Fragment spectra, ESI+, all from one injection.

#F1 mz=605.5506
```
[57.0701,124] C4H9+
[67.0544,44] C5H7+
[69.0702,107] C5H9+
[71.0857,98] C5H11+
[81.0698,136] C6H9+
[83.0855,66] C6H11+
[85.1013,60] C6H13+
[95.0856,263] C7H11+
[97.1012,171] C7H13+
[109.1013,149] C8H13+
[111.1170,52] C8H15+
[121.1014,61] C9H13+
[123.1169,53] C9H15+
[137.1335,45] C10H17+
[149.1328,43] C11H17+
[265.2526,48] C18H33O+
[267.2690,38] C18H35O+
[605.5504,1000] C39H73O4+ (precursor)
```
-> Ion formula C39H73O4+; adduct and structure open. Likely class: Glycerolipids. Confidence 1.00.

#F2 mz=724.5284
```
[69.0698,95] C5H9+
[79.0540,110] C6H7+
[81.0700,222] C6H9+
[83.0861,118] C6H11+
[88.1123,195] C5H14N+
[93.0697,130] C7H9+
[95.0857,403] C7H11+
[109.1009,102] C8H13+
[121.1012,454] C9H13+
[135.1171,172] C10H15+
[163.1480,105] C12H19+
[245.0742,124]
[335.2579,378] C21H35O3+
[361.2723,1000] C23H37O3+
[363.2889,185] C23H39O3+
[364.2610,644] C18H39NO4P+
[374.7708,125]
[382.0940,115]
```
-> Ion formula C41H75NO7P+; adduct and structure open. Confidence 1.00.

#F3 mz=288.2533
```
[70.0653,25]
[88.0758,460] C4H10NO+
[106.0864,1000] C4H12NO2+
[227.2011,182] C14H27O2+ loss of C2H7NO
[288.2538,271] C16H34NO3+ (precursor)
```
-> Lauryl diethanolamide, CCCCCCCCCCCC(=O)N(CCO)CCO or a close isomer (C16H33NO3, [M+H]+). Likely class: Fatty Acyls. Confidence 0.99.
Chance of each structure for C16H33NO3 [M+H]+: Lauryl diethanolamide, CCCCCCCCCCCC(=O)N(CCO)CCO, p=0.16; none of these, p=0.84

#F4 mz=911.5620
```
[265.0076,31]
[283.0190,1000] C6H13NaO9P+
[341.3044,49] C21H41O3+
[523.8273,42]
[528.4540,34]
[536.9332,31]
[549.7721,33]
[629.5497,119]
[651.5300,191]
[879.6318,34]
[911.5511,176]
```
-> [M+Na]+ of PI 38:3, C47H85O13P. Confidence 0.96.

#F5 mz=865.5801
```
[81.0701,44] C6H9+
[83.0855,38]
[95.0858,110] C7H11+
[97.1014,68] C7H13+
[109.1015,31]
[111.1175,20]
[265.2537,43] C18H33O+
[409.7762,22]
[605.5505,1000] C39H73O4+
```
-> [M+H]+ of PI 36:1, C45H85O13P. Confidence 0.97.

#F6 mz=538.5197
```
[60.0448,118] C2H6NO+
[256.2637,62] C16H34NO+
[264.2672,54]
[282.2796,223] C18H36NO+
[284.2967,41]
[300.2898,130] C18H38NO2+
[302.3073,53]
[470.8398,30]
[520.5093,1000] C34H66NO2+ loss of H2O
[520.6729,36]
[538.5182,117] C34H68NO3+ (precursor)
```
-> C34H68NO3+; most likely C34H67NO3 as [M+H]+. No structure assigned. Likely class: Sphingolipids. Confidence 1.00.

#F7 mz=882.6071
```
[83.0855,31]
[135.9729,29]
[192.8727,30]
[244.2877,35]
[598.0953,34]
[598.5112,30]
[605.5505,1000] C39H73O4+
[749.0716,32]
[780.5851,34]
```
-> [M+NH4]+ of PI 36:1, C45H85O13P (rule-based lipid annotation).

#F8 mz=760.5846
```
[86.0966,22]
[184.0735,1000] C5H15NO4P+
[760.5864,31] C42H83NO8P+ (precursor)
```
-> C42H83NO8P+; most likely C42H82NO8P as [M+H]+. No structure assigned. Confidence 0.91.

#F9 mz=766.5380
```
[66.8946,23]
[71.0858,33]
[82.0597,27]
[83.0855,30]
[91.0541,36]
[95.0853,33]
[105.0701,27]
[184.0734,1000] C5H15NO4P+
[201.1646,28]
[270.7863,24]
[341.3051,113] C21H41O3+
[604.8917,25]
[625.5181,993]
[626.5183,31]
[661.9698,32]
```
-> Ion formula C43H77NO8P+; adduct and structure open. Confidence 1.00.

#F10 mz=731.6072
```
[184.0735,1000] C5H15NO4P+
```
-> SM 36:1;O2, C41H83N2O6P, [M+H]+; sphingomyelin by its class-specific fragments.

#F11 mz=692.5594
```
[57.9070,44]
[83.1137,40]
[85.9925,40]
[184.0735,1000] C5H15NO4P+
[238.0887,51]
[309.2784,209] C20H37O2+
[345.2310,48]
[454.1299,46]
```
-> Level 3: PC O-30:0 | C38H78NO7P | [M+H]+.

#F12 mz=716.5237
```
[184.0735,1000] C5H15NO4P+
[313.2722,46]
[575.5043,330] C37H67O4+
```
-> Ion formula C39H75NO8P+; adduct and structure open. Likely class: Glycerophospholipids. Confidence 1.00.

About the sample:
Species: Homo sapiens
Instrument: Thermo Q Exactive Orbitrap
This injection: extract: butanol-methanol (1:1); material: LNCaP AI cells; method: positive polarity, reversed-phase C18; strain: LNCaP AI; chromatography: Reversed phase; Acquity CSH C18 (100 x 2.1mm, 1.7um)
Data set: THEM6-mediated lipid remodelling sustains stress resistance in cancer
